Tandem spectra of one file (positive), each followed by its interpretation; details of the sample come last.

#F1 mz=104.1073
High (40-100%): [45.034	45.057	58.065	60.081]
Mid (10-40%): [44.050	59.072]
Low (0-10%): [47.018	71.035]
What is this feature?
C5H14NO, seen as [M]+. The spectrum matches Choline, C[N+](C)(C)CCO (MSI level 2). Belongs to Organic nitrogen compounds > Organonitrogen compounds. Observed at 1.6 min.
Peaks:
60.081 C3H10N+ protonated trimethylamine
58.065 C3H8N+ dimethyliminium
45.034 C2H5O+ loss of C3H9N
44.050 C2H6N+ loss of C3H8O

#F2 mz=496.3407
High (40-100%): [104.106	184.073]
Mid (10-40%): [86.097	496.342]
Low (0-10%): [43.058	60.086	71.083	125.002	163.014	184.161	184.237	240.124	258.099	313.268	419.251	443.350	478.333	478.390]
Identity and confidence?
Level 3: LPC 16:0 | C24H50NO7P | [M+H]+. Branching and the place of the chain on the backbone are not determined. Observed at 1.7 min.
Peaks:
496.342 precursor
184.073 C5H15NO4P+
104.106 C5H14NO+
86.097 C5H12N+

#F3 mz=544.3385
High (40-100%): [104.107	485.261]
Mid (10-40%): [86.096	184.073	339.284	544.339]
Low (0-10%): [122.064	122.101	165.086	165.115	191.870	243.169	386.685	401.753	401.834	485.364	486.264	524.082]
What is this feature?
Likely formula C26H52NO7P ([M+Na]+, ion C26H52NNaO7P+). Class: Glycerophospholipids. Estimated probability 0.95. Observed at 1.8 min.
Peaks:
544.339 precursor
485.261 C23H43NaO7P+ loss of C3H9N
339.284 C19H40NaO3+
104.107 C5H14NO+
86.096 C5H12N+

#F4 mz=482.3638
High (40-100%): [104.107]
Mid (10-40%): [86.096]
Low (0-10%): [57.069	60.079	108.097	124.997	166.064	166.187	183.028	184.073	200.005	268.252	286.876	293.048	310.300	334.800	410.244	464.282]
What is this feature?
[M+H]+ of LPC O-16:0, C24H52NO6P; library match, given at the level the spectrum supports. Branching and the place of the chain on the backbone are not determined. (ether lysophosphatidylcholine). Observed at 1.8 min.
Peaks:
184.073 C5H15NO4P+
104.107 C5H14NO+
86.096 C5H12N+
57.069 C4H9+

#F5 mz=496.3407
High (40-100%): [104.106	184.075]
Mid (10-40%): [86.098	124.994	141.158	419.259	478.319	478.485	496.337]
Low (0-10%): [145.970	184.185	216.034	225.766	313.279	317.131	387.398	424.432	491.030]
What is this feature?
Ion formula C24H51NO7P+; adduct and structure open. Class: Glycerophospholipids. Estimated probability 1.00. Observed at 1.8 min.
Peaks:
496.337 precursor
184.075 C12H10NO+
104.106 C5H14NO+

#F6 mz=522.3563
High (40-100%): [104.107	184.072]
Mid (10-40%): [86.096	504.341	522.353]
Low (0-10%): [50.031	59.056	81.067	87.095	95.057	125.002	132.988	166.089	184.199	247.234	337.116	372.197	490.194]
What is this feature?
Level 3: LPC 18:1 | C26H52NO7P | [M+H]+. Observed at 1.9 min.
Peaks:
522.353 precursor
184.072 C5H15NO4P+
104.107 C5H14NO+
86.096 C5H12N+

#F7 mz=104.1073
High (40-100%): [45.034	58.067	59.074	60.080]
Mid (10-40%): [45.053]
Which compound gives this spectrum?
[M]+ of Choline (C5H14NO); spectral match. C[N+](C)(C)CCO. (Organic nitrogen compounds > Organonitrogen compounds). Observed at 2.2 min.
Peaks:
60.080 C3H10N+ protonated trimethylamine
45.034 C2H5O+ loss of C3H9N

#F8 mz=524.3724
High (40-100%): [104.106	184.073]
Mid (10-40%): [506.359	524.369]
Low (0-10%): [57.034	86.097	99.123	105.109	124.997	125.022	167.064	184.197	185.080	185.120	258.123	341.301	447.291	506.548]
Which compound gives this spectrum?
LPC 18:0, C26H54NO7P, [M+H]+; lysophosphatidylcholine by its class-specific fragments. Observed at 2.3 min.
Peaks:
524.369 precursor
506.359 C26H53NO6P+ loss of H2O
184.073 C5H15NO4P+
86.097 C5H12N+

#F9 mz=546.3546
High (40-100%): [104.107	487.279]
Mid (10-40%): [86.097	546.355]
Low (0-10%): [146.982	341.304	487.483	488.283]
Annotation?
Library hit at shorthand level: LPC 18:0 | C26H54NO7P | [M+Na]+. Branching and the place of the chain on the backbone are not determined. Class: lysophosphatidylcholine. Observed at 2.3 min.
Peaks:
546.355 precursor
487.279 C23H45NaO7P+ loss of C3H9N
341.304 C21H41O3+
146.982 C2H5NaO4P+
104.107 C5H14NO+
86.097 C5H12N+

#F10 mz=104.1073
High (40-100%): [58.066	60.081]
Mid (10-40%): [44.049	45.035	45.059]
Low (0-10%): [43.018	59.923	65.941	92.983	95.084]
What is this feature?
[M]+, C5H14NO, C[N+](C)(C)CCO, Choline [level 2]. Class: Organic nitrogen compounds / Organonitrogen compounds. Co-elutes with F8, which gives this ion as a fragment: possibly formed in the source. Observed at 2.3 min.
Peaks:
60.081 C3H10N+ protonated trimethylamine
44.049 C2H6N+ loss of C3H8O
43.018 C2H3O+ loss of C3H11N

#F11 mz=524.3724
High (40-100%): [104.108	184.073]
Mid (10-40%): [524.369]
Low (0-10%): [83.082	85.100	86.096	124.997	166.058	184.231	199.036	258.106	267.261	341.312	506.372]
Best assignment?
Level 3: LPC 18:0 | C26H54NO7P | [M+H]+. Observed at 2.4 min.
Peaks:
524.369 precursor
199.036 C5H12O6P+
184.073 C5H15NO4P+
86.096 C5H12N+

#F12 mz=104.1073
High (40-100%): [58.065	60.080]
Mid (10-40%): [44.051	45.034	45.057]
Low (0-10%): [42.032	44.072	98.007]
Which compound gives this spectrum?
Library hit: Choline; C5H14NO; [M]+; C[N+](C)(C)CCO. A positional isomer or stereoisomer could give the same spectrum. Belongs to Organic nitrogen compounds / Organonitrogen compounds. May be an in-source fragment of F11. Observed at 2.5 min.
Peaks:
60.080 C3H10N+ protonated trimethylamine
58.065 C3H8N+ dimethyliminium

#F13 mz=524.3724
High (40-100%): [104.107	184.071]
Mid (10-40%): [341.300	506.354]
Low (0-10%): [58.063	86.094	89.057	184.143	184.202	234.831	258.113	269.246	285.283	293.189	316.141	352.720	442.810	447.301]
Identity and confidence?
LPC 18:0, C26H54NO7P, [M+H]+; lysophosphatidylcholine by its class-specific fragments. Branching and the place of the chain on the backbone are not determined. Observed at 2.8 min.
Peaks:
184.071 C9H12O4+•
104.107 C5H14NO+

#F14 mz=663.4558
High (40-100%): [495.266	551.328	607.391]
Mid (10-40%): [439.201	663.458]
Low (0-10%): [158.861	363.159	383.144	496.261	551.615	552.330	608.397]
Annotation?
[M+H]+ of Tris(2,4-di-tert-butylphenyl)phosphate (C42H63O4P); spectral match. CC(C)(C)c1ccc(OP(=O)(Oc2ccc(C(C)(C)C)cc2C(C)(C)C)Oc2ccc(C(C)(C)C)cc2C(C)(C)C)c(C(C)(C)C)c1 Regioisomers cannot be ruled out by MS2. Belongs to Organic acids and derivatives > Organic phosphoric acids and derivatives. Observed at 6.0 min.
Peaks:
663.458 precursor
607.391 C38H56O4P+ loss of C4H8
551.328 C34H48O4P+ loss of C8H16
495.266 C30H40O4P+ loss of C12H24
439.201 C26H32O4P+

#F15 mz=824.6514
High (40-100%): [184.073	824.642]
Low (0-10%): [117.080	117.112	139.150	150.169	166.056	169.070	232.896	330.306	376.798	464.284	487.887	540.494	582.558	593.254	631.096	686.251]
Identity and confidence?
Level 3: PC O-40:4 | C48H90NO7P | [M+H]+. Observed at 6.6 min.
Peaks:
824.642 precursor
184.073 C5H15NO4P+

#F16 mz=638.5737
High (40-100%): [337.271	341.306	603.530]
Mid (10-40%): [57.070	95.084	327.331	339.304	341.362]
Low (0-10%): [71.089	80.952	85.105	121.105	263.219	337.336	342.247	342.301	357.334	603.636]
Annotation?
Ion formula C39H76NO5+; adduct and structure open. Class: Glycerolipids. Estimated probability 1.00. Observed at 7.2 min.
Peaks:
603.530 C39H71O4+ loss of H2O + NH3
357.334 C22H45O3+
341.306 C24H39N+•
339.304 C25H39+
95.084 C7H11+
57.070 C4H9+

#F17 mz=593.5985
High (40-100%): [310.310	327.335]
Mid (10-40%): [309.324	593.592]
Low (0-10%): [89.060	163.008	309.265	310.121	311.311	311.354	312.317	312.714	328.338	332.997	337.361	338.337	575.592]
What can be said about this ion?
Likely formula C38H76N2O2 ([M+H]+, ion C38H77N2O2+). Class: Fatty Acyls. Estimated probability 0.99. Observed at 7.3 min.
Peaks:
593.592 precursor
327.335 C20H43N2O+
310.310 C20H40NO+
309.324 C20H41N2+
Candidates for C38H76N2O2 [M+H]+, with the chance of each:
CCCCCCCCCCCCCCCCCC(=O)NCCNC(=O)CCCCCCCCCCCCCCCCC, p=0.55
other, p=0.45

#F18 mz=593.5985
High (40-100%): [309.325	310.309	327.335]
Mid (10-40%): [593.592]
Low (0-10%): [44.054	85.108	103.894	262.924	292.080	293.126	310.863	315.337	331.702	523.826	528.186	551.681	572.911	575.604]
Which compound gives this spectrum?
Likely formula C38H76N2O2 ([M+H]+, ion C38H77N2O2+). Class: Fatty Acyls. Estimated probability 0.96. Observed at 7.7 min.
Peaks:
593.592 precursor
327.335 C20H43N2O+
310.309 C20H40NO+
309.325 C20H41N2+
Candidates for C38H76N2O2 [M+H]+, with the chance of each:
CCCCCCCCCCCCCCCCCC(=O)NCCNC(=O)CCCCCCCCCCCCCCCCC, p=0.53
other, p=0.47

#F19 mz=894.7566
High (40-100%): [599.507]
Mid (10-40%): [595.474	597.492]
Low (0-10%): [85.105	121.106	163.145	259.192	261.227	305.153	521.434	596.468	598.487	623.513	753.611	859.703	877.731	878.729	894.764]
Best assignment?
Ion formula C57H100NO6+; adduct and structure open. Class: Glycerolipids. Estimated probability 1.00. Observed at 9.6 min.
Peaks:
521.434 C36H57O2+
305.153 C21H21O2+

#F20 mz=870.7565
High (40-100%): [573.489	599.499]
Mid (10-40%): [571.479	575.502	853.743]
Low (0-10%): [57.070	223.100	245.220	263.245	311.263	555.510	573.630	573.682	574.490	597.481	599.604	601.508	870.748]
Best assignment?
triacylglycerol; TG 52:5; C55H96O6; [M+NH4]+. Sum composition; the individual chains are not resolved. Observed at 9.8 min.
Peaks:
870.748 precursor
599.499 C39H67O4+
575.502 C37H67O4+
573.630 C41H81+
555.510 C38H67O2+
57.070 C4H9+

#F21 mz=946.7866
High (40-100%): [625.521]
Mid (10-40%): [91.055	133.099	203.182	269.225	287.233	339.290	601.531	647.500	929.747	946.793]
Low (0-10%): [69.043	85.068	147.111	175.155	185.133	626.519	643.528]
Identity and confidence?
Ion formula C61H104NO6+; adduct and structure open. Class: Glycerolipids. Estimated probability 1.00. Observed at 10.0 min.
Peaks:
946.793 precursor
647.500 C43H67O4+
643.528 C41H71O5+
625.521 C44H67NO+•
601.531 C43H69O+
339.290 C21H39O3+
269.225 C20H29+

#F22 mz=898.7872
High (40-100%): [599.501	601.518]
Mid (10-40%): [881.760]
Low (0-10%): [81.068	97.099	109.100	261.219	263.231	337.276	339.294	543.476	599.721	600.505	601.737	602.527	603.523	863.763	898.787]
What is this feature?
[M+NH4]+ of TG 54:5, C57H100O6 (rule-based lipid annotation). Sum composition; the individual chains are not resolved. Observed at 10.2 min.
Peaks:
898.787 precursor
881.760 C57H101O6+ loss of NH3
601.518 C39H69O4+
599.501 C39H67O4+

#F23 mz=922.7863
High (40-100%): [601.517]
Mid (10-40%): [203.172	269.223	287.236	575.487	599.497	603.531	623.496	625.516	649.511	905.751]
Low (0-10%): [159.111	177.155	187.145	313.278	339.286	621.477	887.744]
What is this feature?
Likely formula C59H100O6 ([M+NH4]+, ion C59H104NO6+). Class: Glycerolipids. Estimated probability 0.99. Observed at 10.2 min.
Peaks:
887.744 C59H99O5+ loss of H2O + NH3
625.516 C41H69O4+
603.531 C39H71O4+
601.517 C39H69O4+
575.487 C36H65NO4+•
287.236 C20H31O+

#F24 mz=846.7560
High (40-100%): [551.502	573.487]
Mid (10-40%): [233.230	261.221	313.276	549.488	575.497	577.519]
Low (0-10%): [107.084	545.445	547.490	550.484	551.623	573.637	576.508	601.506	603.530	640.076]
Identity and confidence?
Lipid: TG 50:3 (C53H96O6, [M+NH4]+). Observed at 10.3 min.
Peaks:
603.530 C39H71O4+
577.519 C37H69O4+
573.487 C37H65O4+
551.502 C35H67O4+
549.488 C35H65O4+
547.490 C32H67O6+
313.276 C22H35N+•
261.221 C18H29O+

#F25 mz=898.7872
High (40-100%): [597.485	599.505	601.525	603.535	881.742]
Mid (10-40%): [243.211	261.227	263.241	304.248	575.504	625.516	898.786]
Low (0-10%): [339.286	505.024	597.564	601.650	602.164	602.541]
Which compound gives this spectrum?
Ion formula C57H104NO6+; adduct and structure open. Class: Glycerolipids. Estimated probability 1.00. Observed at 10.4 min.
Peaks:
898.786 precursor
625.516 C41H69O4+
603.535 C39H71O4+
597.485 C39H65O4+
304.248 C16H34NO4+
243.211 C18H27+

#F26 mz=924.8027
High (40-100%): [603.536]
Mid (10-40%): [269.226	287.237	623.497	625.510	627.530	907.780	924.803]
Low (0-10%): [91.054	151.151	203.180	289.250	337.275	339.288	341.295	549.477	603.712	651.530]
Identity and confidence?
Ion formula C59H106NO6+; adduct and structure open. Class: Glycerolipids. Estimated probability 0.99. Observed at 10.5 min.
Peaks:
924.803 precursor
627.530 C41H71O4+
603.536 C42H69NO+•
339.288 C21H39O3+
287.237 C20H31O+
269.226 C20H29+
91.054 C7H7+

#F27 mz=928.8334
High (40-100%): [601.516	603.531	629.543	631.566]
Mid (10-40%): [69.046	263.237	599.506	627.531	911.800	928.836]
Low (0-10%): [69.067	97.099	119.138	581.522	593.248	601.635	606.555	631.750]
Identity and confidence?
Lipid: TG 56:4 (C59H106O6, [M+NH4]+). Sum composition; the individual chains are not resolved. Observed at 11.0 min.
Peaks:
928.836 precursor
911.800 C59H107O6+ loss of NH3
631.566 C41H75O4+
627.531 C41H71O4+
603.531 C39H71O4+
601.516 C39H69O4+

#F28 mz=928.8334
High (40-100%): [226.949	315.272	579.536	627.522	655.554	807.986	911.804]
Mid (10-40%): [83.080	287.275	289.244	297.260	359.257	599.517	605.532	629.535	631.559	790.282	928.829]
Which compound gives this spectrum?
Ion formula C59H110NO6+; adduct and structure open. Class: Glycerolipids. Estimated probability 0.99. Observed at 11.2 min.
Peaks:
928.829 precursor
911.804 C59H107O6+ loss of NH3
655.554 C42H73NO4+•
629.535 C40H71NO4+•
627.522 C40H69NO4+•
579.536 C40H69NO+•
359.257 C23H35O3+

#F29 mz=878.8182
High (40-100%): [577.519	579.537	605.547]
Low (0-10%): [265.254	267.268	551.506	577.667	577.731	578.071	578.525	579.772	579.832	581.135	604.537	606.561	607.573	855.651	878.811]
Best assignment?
Lipid TG 52:1 (C55H104O6, [M+NH4]+), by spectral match. Compound class: triacylglycerol. Observed at 11.3 min.
Peaks:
878.811 precursor
605.547 C39H73O4+
577.519 C37H69O4+
267.268 C18H35O+

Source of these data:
Organism or sample type: Canis lupus familiaris
Material: ileum contents (pooled)
Method: LC-QTOF CSH column, positive mode, MS/MS
Dataset: Metabolomics Workbench ST000328 - GNPS - Primary metabolites at different points along dog gastrointestinal tract (CSH chromatography)
Accession: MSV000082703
